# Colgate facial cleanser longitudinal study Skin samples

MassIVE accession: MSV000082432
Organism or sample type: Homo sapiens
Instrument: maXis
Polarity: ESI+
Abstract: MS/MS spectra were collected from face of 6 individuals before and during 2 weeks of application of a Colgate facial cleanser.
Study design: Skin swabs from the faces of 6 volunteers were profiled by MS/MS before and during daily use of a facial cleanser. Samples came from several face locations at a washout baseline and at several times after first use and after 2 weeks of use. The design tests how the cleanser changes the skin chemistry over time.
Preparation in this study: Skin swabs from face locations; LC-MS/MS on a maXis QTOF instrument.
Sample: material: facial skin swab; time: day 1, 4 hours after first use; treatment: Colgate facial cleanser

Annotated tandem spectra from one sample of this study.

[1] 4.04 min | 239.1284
++++ [> 70 %]: 163.076 [C10H11O2+ (loss of C3H8O2)] | +++ [30–70 %]: 105.033 [C7H5O+] | ++ [10–30 %]: 239.126 [precursor] | + [≤ 10 %]: 95.046 95.083 127.073 127.152 164.076 176.148
Annotation: Ion C13H19O4+, likely [M+H]+ of C13H18O4; structure open. Class: Benzene and substituted derivatives.

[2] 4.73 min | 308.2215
++++ [> 70 %]: 308.224 [precursor] | ++ [10–30 %]: 137.061 [C8H9O2+] 290.213 [C18H28NO2+ (loss of H2O)] | + [≤ 10 %]: 91.054 [C7H7+] 99.045 [C5H7O2+] 129.043 161.096 [C11H13O+] 166.154 174.130 187.147 [C14H19+] 225.130 249.185 [C16H25O2+ (loss of C2H5NO)] 255.179 263.130 273.159 289.185 290.001 291.193 [C18H27O3+ (loss of NH3)] 291.224 306.205
Annotation: Composition C18H30NO3+; not identified further.

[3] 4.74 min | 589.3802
++++ [> 70 %]: 277.182 [C14H29O3S+] | +++ [30–70 %]: 207.105 [C9H19O3S+] 221.120 [C10H21O3S+] | ++ [10–30 %]: 85.101 [C6H13+] 97.101 [C7H13+] 99.117 [C7H15+] 111.116 [C8H15+] 125.132 [C9H17+] 179.073 [C7H15O3S+] 193.089 [C8H17O3S+] 235.136 [C11H23O3S+] 278.187 295.192 | + [≤ 10 %]: 113.131 [C8H17+] 139.150 165.057 [C6H13O3S+] 194.095 195.209 [C14H27+] 211.100 [C8H19O4S+] 222.124 225.115 [C9H21O4S+] 279.180
Annotation: Composition C28H61O8S2+; not identified further.
